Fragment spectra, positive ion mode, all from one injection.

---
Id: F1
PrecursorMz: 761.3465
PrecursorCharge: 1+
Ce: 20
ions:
  761.349: 100  # C38H58KO13+ precursor
  732.335: 1
  703.311: 1  # C35H52KO12+ (loss of C3H6O)
  702.350: 1
  702.318: 2
  701.360: 1
  701.333: 4  # C36H54KO11+ (loss of C2H4O2)
  701.303: 2
Interpretation: C38H58KO13+; most likely C38H58O13 as [M+K]+. No structure assigned. Class: Steroids and steroid derivatives. Another ion of the same compound would help confirm this. Confidence 0.91. Observed at 16 s.

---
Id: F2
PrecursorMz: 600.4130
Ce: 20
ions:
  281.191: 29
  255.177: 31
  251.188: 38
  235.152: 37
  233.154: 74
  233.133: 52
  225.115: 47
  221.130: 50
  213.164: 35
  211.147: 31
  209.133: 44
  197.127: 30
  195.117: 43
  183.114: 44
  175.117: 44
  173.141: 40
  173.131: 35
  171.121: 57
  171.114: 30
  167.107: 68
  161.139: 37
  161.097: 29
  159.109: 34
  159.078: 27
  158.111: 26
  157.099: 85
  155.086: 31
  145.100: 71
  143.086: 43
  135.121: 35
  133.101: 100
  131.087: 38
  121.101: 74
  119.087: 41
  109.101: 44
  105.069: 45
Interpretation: No confident match or formula. Observed at 145 s.

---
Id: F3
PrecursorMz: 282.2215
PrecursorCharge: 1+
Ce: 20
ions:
  282.224: 46  # C20H28N+ precursor
  211.135: 26
  210.127: 24  # C15H16N+ (loss of C5H12)
  197.136: 21
  183.098: 4
  170.081: 5
  169.072: 6
  153.071: 5  # C12H9+
  135.105: 11
  135.097: 37
  134.096: 100  # C9H12N+
  128.065: 4
  118.072: 4
  106.065: 6  # C7H8N+
  105.058: 19
Interpretation: Composition C20H28N+; not identified further. Confidence 1.00. Observed at 162 s.
Ranked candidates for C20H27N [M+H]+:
- N-phenyl-4-(2,4,4-trimethylpentan-2-yl)aniline, CC(C)(C)CC(C)(C)c1ccc(Nc2ccccc2)cc1: 25%
- not listed: 75%

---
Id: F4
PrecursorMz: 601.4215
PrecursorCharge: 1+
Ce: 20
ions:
  601.424: 24  # C40H57O4+ precursor
  223.149: 14  # C17H19+
  222.155: 16
  221.153: 100  # C14H21O2+
  211.144: 17
  209.133: 14  # C16H17+
  203.143: 21  # C14H19O+
  199.148: 14  # C15H19+
  197.132: 25  # C15H17+
  195.117: 15  # C15H15+
  185.133: 16  # C14H17+
  183.116: 17  # C14H15+
  173.134: 17  # C13H17+
  171.117: 28  # C13H15+
  169.100: 16  # C13H13+
  165.091: 38  # C10H13O2+
  163.112: 12  # C11H15O+
  161.133: 12  # C12H17+
  159.118: 35  # C12H15+
  157.102: 37  # C12H13+
  155.107: 14  # C9H15O2+
  147.116: 20  # C11H15+
  147.080: 12  # C10H11O+
  145.102: 36  # C11H13+
  143.084: 16  # C11H11+
  137.097: 13  # C9H13O+
  135.118: 11  # C10H15+
  133.101: 34  # C10H13+
  131.086: 13  # C10H11+
  123.079: 14  # C8H11O+
  121.102: 30
  119.088: 26
  119.081: 19
  109.101: 21  # C8H13+
  107.086: 28  # C8H11+
  105.070: 16  # C8H9+
Interpretation: Composition C40H57O4+; not identified further. Confidence 0.99. Observed at 163 s.

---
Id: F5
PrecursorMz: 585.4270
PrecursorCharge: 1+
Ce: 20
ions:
  585.427: 16  # C40H57O3+ precursor
  239.185: 17
  223.146: 19  # C17H19+
  221.152: 54  # C14H21O2+
  213.165: 30
  211.151: 33
  209.133: 21  # C16H17+
  197.133: 28  # C15H17+
  195.117: 19  # C15H15+
  195.106: 15
  185.135: 21
  184.120: 15
  183.117: 36  # C14H15+
  181.102: 17
  175.148: 19  # C13H19+
  173.133: 29  # C13H17+
  173.115: 16
  171.117: 57  # C13H15+
  169.100: 23  # C13H13+
  165.086: 17
  159.117: 35  # C12H15+
  157.101: 67  # C12H13+
  155.079: 13
  147.118: 74  # C11H15+
  146.105: 24
  145.101: 100  # C11H13+
  143.086: 28  # C11H11+
  135.117: 25  # C10H15+
  134.106: 15
  133.103: 80  # C10H13+
  131.085: 33  # C10H11+
  121.102: 75
  119.086: 85  # C9H11+
  109.100: 32  # C8H13+
  107.087: 71  # C8H11+
  105.070: 76  # C8H9+
Interpretation: Level 3: C40H56O3 | [M+H]+ | Antheraxanthin or isomer | C1C(O)CC(C)=C(C=CC(C)=CC=CC(C)=CC=CC=C(C)C=CC=C(C)C=CC23OC2(C)CC(O)CC3(C)C)C1(C)C. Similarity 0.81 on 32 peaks. Observed at 188 s.

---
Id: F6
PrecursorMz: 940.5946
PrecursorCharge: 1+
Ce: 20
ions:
  631.223: 14
  630.247: 12
  630.219: 19
  629.221: 27
  600.497: 8  # C38H66NO4+
  600.462: 24  # C37H62NO5+
  599.464: 100  # C38H63O5+
  582.462: 7  # C30H64NO9+
  581.477: 4
  581.451: 15
  558.214: 5  # C25H36NO13+
  557.199: 6
  556.215: 4
  556.192: 17
  543.415: 4
  507.423: 5
  415.308: 7
  336.258: 7
  335.256: 38  # C21H35O3+
  333.240: 4
  323.256: 7  # C20H35O3+
  322.249: 16
  321.240: 44  # C20H33O3+
  321.224: 17
  319.225: 4
  261.218: 5
  259.210: 5
  247.210: 5
  163.058: 5  # C6H11O5+
  159.118: 6  # C12H15+
  147.117: 12  # C11H15+
  145.093: 5
  145.049: 5  # C6H9O4+
  123.121: 5
  109.101: 4
  105.071: 4
Interpretation: Formula only (level 4): ion C50H86NO15+; adduct uncertain. Observed at 204 s.

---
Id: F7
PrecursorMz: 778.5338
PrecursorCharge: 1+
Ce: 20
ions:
  778.535: 21  # C44H77NO8P+ precursor
  185.076: 6
  184.220: 1
  184.144: 1
  184.110: 3
  184.073: 100  # C5H15NO4P+
  125.000: 1
Interpretation: PC 36:6, C44H76NO8P, [M+H]+; phosphatidylcholine by its class-specific fragments. Observed at 216 s.

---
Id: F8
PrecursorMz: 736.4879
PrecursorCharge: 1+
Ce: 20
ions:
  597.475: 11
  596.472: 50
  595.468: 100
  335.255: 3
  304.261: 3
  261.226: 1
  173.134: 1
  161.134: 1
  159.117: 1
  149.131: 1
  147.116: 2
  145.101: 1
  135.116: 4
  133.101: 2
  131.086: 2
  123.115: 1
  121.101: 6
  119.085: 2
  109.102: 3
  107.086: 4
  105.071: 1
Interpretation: [M+H]+ of PE 36:6, C41H70NO8P (rule-based lipid annotation). Observed at 218 s.

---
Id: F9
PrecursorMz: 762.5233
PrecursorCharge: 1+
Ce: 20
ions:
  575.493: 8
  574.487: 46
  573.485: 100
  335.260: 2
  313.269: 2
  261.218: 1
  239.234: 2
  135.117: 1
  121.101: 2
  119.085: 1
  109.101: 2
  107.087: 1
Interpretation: Composition C40H77NO10P+; not identified further. Class: Glycerophospholipids. Confidence 0.98. Observed at 218 s.

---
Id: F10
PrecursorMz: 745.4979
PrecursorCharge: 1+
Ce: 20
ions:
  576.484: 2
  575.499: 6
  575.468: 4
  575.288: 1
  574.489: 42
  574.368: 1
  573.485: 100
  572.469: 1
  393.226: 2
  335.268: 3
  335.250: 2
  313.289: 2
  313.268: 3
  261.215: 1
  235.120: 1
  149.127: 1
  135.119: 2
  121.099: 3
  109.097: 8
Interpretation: C40H74O10P+; most likely C40H73O10P as [M+H]+. No structure assigned. Class: Glycerophospholipids. Confidence 0.97. Observed at 221 s.

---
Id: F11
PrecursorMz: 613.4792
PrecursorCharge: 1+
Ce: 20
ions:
  613.480: 100  # C39H65O5+ precursor
  596.473: 4
  595.469: 10  # C39H63O4+ (loss of H2O)
  337.274: 8  # C21H37O3+
  336.261: 7
  335.256: 24  # C21H35O3+
  333.240: 5  # C21H33O3+
  317.243: 3
  261.219: 10  # C18H29O+
  259.207: 8  # C18H27O+
  243.209: 4  # C18H27+
  213.166: 3  # C16H21+
  201.162: 5  # C15H21+
  199.150: 3  # C15H19+
  187.147: 6  # C14H19+
  185.133: 4  # C14H17+
  175.150: 5  # C13H19+
  173.133: 7  # C13H17+
  171.118: 5  # C13H15+
  163.149: 4  # C12H19+
  161.134: 7
  159.117: 7  # C12H15+
  149.132: 7  # C11H17+
  147.117: 10  # C11H15+
  145.102: 9  # C11H13+
  137.134: 4  # C10H17+
  135.117: 11  # C10H15+
  133.099: 14
  131.090: 4
  123.117: 6  # C9H15+
  121.101: 8
  119.086: 6  # C9H11+
  117.071: 3  # C9H9+
  109.102: 14  # C8H13+
  107.086: 10  # C8H11+
  105.071: 5  # C8H9+
Interpretation: C39H65O5+; most likely C39H64O5 as [M+H]+. No structure assigned. Class: Glycerolipids. Confidence 0.93. Observed at 228 s.

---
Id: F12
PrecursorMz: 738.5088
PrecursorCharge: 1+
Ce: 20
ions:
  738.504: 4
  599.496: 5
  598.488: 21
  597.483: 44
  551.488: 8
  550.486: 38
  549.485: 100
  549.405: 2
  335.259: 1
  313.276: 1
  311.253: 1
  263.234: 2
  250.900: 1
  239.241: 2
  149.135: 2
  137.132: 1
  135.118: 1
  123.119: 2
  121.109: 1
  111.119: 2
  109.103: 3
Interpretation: PE 36:5, C41H72NO8P, [M+H]+; phosphatidylethanolamine by its class-specific fragments. Sum composition; the individual chains are not resolved. Observed at 232 s.

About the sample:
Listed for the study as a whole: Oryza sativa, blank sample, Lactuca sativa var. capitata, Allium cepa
Instrument: Waters Xevo G2 Q-Tof
Sample metadata: cultivar: Kyoshizuku; growth med: soil (promix and vermiculite); tissue: leaf, stem; organism: Cucumis sativus
Project: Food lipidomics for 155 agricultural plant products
